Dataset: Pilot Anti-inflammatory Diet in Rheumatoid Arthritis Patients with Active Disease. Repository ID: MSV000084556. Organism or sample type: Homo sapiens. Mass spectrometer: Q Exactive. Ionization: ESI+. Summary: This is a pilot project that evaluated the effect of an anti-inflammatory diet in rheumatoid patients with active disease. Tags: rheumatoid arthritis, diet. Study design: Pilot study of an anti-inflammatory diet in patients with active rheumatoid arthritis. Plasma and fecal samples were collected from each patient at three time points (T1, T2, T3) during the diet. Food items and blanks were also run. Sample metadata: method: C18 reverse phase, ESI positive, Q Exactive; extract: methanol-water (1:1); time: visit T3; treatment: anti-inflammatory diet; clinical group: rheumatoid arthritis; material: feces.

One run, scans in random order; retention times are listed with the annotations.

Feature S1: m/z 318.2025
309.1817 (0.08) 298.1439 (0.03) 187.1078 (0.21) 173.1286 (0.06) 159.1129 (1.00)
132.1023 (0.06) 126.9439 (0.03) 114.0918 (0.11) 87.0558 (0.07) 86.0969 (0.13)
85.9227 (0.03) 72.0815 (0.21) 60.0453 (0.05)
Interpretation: Ion C14H28N3O5+, likely [M+H]+ of C14H27N3O5; structure open. Likely class: Carboxylic acids and derivatives. Observed at 1.93 min.
Peak assignments: m/z 60.0453 C2H6NO+ | m/z 72.0815 C4H10N+ | m/z 86.0969 C5H12N+ | m/z 87.0558 C3H7N2O+ | m/z 114.0918 C6H12NO+ | m/z 132.1023 C6H14NO2+ | m/z 159.1129 C7H15N2O2+ | m/z 173.1286 C8H17N2O2+ | m/z 187.1078 C8H15N2O3+
Ranked candidates for C14H27N3O5 [M+H]+: Ser-Val-Leu, CC(C)CC(NC(=O)C(NC(=O)C(N)CO)C(C)C)C(=O)O: 15% | Ser-Val-Ile, CCC(C)C(NC(=O)C(NC(=O)C(N)CO)C(C)C)C(=O)O: 12% | something else: 73%

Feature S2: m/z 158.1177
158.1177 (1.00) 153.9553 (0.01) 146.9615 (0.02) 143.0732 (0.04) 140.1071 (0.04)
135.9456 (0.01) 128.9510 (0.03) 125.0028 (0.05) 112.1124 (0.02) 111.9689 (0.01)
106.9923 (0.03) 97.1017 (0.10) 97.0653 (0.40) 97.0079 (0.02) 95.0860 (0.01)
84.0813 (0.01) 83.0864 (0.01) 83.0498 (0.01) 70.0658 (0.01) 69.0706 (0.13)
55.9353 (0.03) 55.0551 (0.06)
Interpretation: The ion is C8H16NO2+. Observed at 1.88 min.
Peak assignments: m/z 55.0551 C4H7+ | m/z 69.0706 C5H9+ loss of C3H7NO2 | m/z 97.0653 C6H9O+ loss of C2H7NO | m/z 97.1017 C7H13+ loss of CH3NO2 | m/z 112.1124 C7H14N+ loss of CH2O2 | m/z 140.1071 C8H14NO+ loss of H2O | m/z 158.1177 C8H16NO2+ precursor

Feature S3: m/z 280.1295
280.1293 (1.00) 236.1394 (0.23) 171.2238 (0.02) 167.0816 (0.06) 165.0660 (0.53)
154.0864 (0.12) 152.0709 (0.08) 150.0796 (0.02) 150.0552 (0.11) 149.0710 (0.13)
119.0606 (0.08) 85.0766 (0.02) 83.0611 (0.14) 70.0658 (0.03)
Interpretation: Ion C13H18N3O4+; neutral C13H17N3O4, RDBE 7; structure open. Observed at 1.99 min.
Peak assignments: m/z 70.0658 C4H8N+ | m/z 83.0611 C4H7N2+ | m/z 119.0606 C7H7N2+ | m/z 149.0710 C8H9N2O+ | m/z 150.0552 C8H8NO2+ | m/z 152.0709 C8H10NO2+ | m/z 154.0864 C8H12NO2+ | m/z 165.0660 C8H9N2O2+ | m/z 167.0816 C8H11N2O2+ | m/z 236.1394 C12H18N3O2+ loss of CO2 | m/z 280.1293 C13H18N3O4+ precursor

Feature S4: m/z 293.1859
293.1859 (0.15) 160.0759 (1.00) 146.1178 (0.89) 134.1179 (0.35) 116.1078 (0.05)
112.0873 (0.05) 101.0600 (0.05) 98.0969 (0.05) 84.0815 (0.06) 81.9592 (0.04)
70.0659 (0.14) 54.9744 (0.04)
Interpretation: Ion C16H25N2O3+, likely [M+H]+ of C16H24N2O3; structure open. Likely class: Indoles and derivatives. Observed at 0.75 min.
Peak assignments: m/z 70.0659 C4H8N+ | m/z 84.0815 C5H10N+ | m/z 98.0969 C6H12N+ | m/z 101.0600 C5H9O2+ | m/z 116.1078 C6H14NO+ | m/z 134.1179 C6H16NO2+ | m/z 146.1178 C7H16NO2+ | m/z 160.0759 C10H10NO+ | m/z 293.1859 C16H25N2O3+ precursor
Ranked candidates for C16H24N2O3 [M+H]+: CC(O)CN(CCc1c[nH]c2ccc(O)cc12)CC(C)O (in silico): 15% | something else: 85%

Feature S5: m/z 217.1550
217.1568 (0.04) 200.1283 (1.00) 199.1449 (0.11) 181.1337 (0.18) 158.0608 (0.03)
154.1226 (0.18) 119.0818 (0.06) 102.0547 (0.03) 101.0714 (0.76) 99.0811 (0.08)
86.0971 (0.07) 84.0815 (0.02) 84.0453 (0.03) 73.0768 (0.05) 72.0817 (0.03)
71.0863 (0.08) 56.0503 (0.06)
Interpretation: Ion C10H21N2O3+, likely [M+H]+ of C10H20N2O3; structure open. Likely class: Carboxylic acids and derivatives. Observed at 0.93 min.
Peak assignments: m/z 56.0503 C3H6N+ | m/z 71.0863 C5H11+ | m/z 73.0768 C3H9N2+ | m/z 86.0971 C5H12N+ | m/z 99.0811 C6H11O+ | m/z 101.0714 C4H9N2O+ | m/z 119.0818 C4H11N2O2+ loss of C6H10O | m/z 154.1226 C9H16NO+ loss of CH5NO2 | m/z 181.1337 C10H17N2O+ loss of 2 H2O | m/z 199.1449 C10H19N2O2+ loss of H2O | m/z 200.1283 C10H18NO3+ loss of NH3 | m/z 217.1568 C10H21N2O3+ precursor
Ranked candidates for C10H20N2O3 [M+H]+: CCCCCC(=O)NC(CCN)C(=O)O (in silico): 22% | something else: 78%

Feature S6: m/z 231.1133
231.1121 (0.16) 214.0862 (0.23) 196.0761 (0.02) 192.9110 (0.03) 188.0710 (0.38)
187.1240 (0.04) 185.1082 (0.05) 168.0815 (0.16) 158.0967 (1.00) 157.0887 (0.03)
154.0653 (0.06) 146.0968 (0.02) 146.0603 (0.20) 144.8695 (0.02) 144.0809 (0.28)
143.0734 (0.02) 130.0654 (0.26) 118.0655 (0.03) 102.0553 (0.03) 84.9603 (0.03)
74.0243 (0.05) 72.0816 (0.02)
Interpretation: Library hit: Tetrahydroharman-3-carboxylic acid; C13H14N2O2; [M+H]+; CC1NC(C(=O)O)Cc2c1[nH]c1ccccc21. Observed at 1.64 min.
Peak assignments: m/z 74.0243 C2H4NO2+ | m/z 102.0553 C4H8NO2+ | m/z 118.0655 C8H8N+ | m/z 130.0654 C9H8N+ indolylmethyl (quinolinium) | m/z 144.0809 C10H10N+ loss of C3H5NO2 | m/z 146.0603 C9H8NO+ loss of C4H7NO | m/z 154.0653 C11H8N+ loss of C2H7NO2 | m/z 158.0967 C11H12N+ loss of C2H3NO2 | m/z 168.0815 C12H10N+ loss of CH5NO2 | m/z 185.1082 C12H13N2+ loss of CH2O2 | m/z 187.1240 C12H15N2+ loss of CO2 | m/z 188.0710 C11H10NO2+ loss of C2H5N | m/z 196.0761 C13H10NO+ loss of H2O + NH3 | m/z 214.0862 C13H12NO2+ loss of NH3 | m/z 231.1121 C13H15N2O2+ precursor

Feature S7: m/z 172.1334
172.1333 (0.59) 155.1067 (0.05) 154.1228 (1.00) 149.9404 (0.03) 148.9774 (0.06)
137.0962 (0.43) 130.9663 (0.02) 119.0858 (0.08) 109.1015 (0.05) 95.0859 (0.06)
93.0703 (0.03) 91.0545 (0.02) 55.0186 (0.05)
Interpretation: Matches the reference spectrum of gabapentin. Formula C9H17NO2, ion [M+H]+, structure OC(=O)CC1(CN)CCCCC1. Observed at 0.94 min.
Peak assignments: m/z 55.0186 C3H3O+ | m/z 91.0545 C7H7+ loss of C2H11NO2 | m/z 93.0703 C7H9+ loss of C2H9NO2 | m/z 95.0859 C7H11+ loss of C2H7NO2 | m/z 109.1015 C8H13+ loss of CH5NO2 | m/z 119.0858 C9H11+ loss of 2 H2O + NH3 | m/z 137.0962 C9H13O+ loss of H2O + NH3 | m/z 154.1228 C9H16NO+ loss of H2O | m/z 155.1067 C9H15O2+ loss of NH3 | m/z 172.1333 C9H18NO2+ precursor

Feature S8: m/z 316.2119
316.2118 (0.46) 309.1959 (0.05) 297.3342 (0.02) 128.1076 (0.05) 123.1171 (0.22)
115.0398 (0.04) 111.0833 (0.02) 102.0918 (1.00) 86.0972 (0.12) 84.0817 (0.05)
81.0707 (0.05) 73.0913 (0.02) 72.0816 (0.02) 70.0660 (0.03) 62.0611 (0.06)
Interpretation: Ion C16H30NO5+, likely [M+H]+ of C16H29NO5; structure open. Likely class: Fatty Acyls. Observed at 1.99 min.
Peak assignments: m/z 62.0611 C2H8NO+ | m/z 81.0707 C6H9+ | m/z 84.0817 C5H10N+ | m/z 86.0972 C5H12N+ | m/z 102.0918 C5H12NO+ | m/z 115.0398 C5H7O3+ | m/z 123.1171 C9H15+ | m/z 128.1076 C7H14NO+ | m/z 316.2118 C16H30NO5+ precursor
Ranked candidates for C16H29NO5 [M+H]+: COC(=O)CCC(=O)OCCN1C(C)(C)CC(O)CC1(C)C: 10% | CC1(C)CC(OC(=O)CCCC(=O)O)CC(C)(C)N1CCO (in silico): 4% | COC(=O)CCC(=O)OC1CC(C)(C)N(CCO)C(C)(C)C1 (in silico): 4% | something else: 82%

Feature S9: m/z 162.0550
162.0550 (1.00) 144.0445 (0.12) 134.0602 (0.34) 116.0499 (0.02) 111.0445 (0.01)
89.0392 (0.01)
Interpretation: Ion C9H8NO2+, likely [M+H]+ of C9H7NO2; structure open. Observed at 0.85 min.
Peak assignments: m/z 116.0499 C8H6N+ loss of CH2O2 | m/z 134.0602 C8H8NO+ loss of CO | m/z 144.0445 C9H6NO+ loss of H2O | m/z 162.0550 C9H8NO2+ precursor
Ranked candidates for C9H7NO2 [M+H]+: Quinoline-4,8-diol, Oc1ccnc2c(O)cccc12: 6% | quinoline-2,6-diol, Oc1ccc2nc(O)ccc2c1: 5% | 1,5-isoquinolinediol, O=c1[nH]ccc2c(O)cccc12: 4% | 4,6-Dihydroxyquinoline, O=c1cc[nH]c2ccc(O)cc12: 4% | something else: 81%

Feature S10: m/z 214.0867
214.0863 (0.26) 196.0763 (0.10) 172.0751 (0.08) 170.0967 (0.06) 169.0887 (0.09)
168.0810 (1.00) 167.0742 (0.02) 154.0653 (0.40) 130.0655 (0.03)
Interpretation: The ion is C13H12NO2+. Observed at 1.69 min.
Peak assignments: m/z 154.0653 C11H8N+ loss of C2H4O2 | m/z 168.0810 C12H10N+ loss of CH2O2 | m/z 170.0967 C12H12N+ loss of CO2 | m/z 196.0763 C13H10NO+ loss of H2O | m/z 214.0863 C13H12NO2+ precursor

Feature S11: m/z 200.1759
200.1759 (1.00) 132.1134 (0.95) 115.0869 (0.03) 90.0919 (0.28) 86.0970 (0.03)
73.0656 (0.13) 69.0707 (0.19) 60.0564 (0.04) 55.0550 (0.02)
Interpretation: Ion C10H22N3O+, likely [M+H]+ of C10H21N3O; structure open. Observed at 1.86 min.
Peak assignments: m/z 69.0707 C5H9+ | m/z 73.0656 C4H9O+ | m/z 90.0919 C4H12NO+ | m/z 132.1134 C5H14N3O+ loss of C5H8 | m/z 200.1759 C10H22N3O+ precursor
Ranked candidates for C10H21N3O [M+H]+: CC(C)=CCNC(=N)NCCCCO (in silico): 13% | CC(C)=CCN(CCCCO)C(=N)N (in silico): 3% | something else: 84%

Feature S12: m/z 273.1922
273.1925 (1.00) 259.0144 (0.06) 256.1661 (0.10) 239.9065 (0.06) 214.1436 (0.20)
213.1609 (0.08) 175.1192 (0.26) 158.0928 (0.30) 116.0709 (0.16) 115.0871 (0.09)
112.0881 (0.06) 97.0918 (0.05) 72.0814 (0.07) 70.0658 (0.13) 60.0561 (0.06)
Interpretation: Ion C12H25N4O3+, likely [M+H]+ of C12H24N4O3; structure open. Observed at 1.96 min.
Peak assignments: m/z 70.0658 C4H8N+ | m/z 72.0814 C4H10N+ | m/z 112.0881 C5H10N3+ | m/z 115.0871 C5H11N2O+ | m/z 116.0709 C5H10NO2+ | m/z 158.0928 C6H12N3O2+ | m/z 175.1192 C6H15N4O2+ loss of C6H10O | m/z 213.1609 C11H21N2O2+ loss of CH4N2O | m/z 214.1436 C11H20NO3+ loss of CH5N3 | m/z 256.1661 C12H22N3O3+ loss of NH3 | m/z 273.1925 C12H25N4O3+ precursor
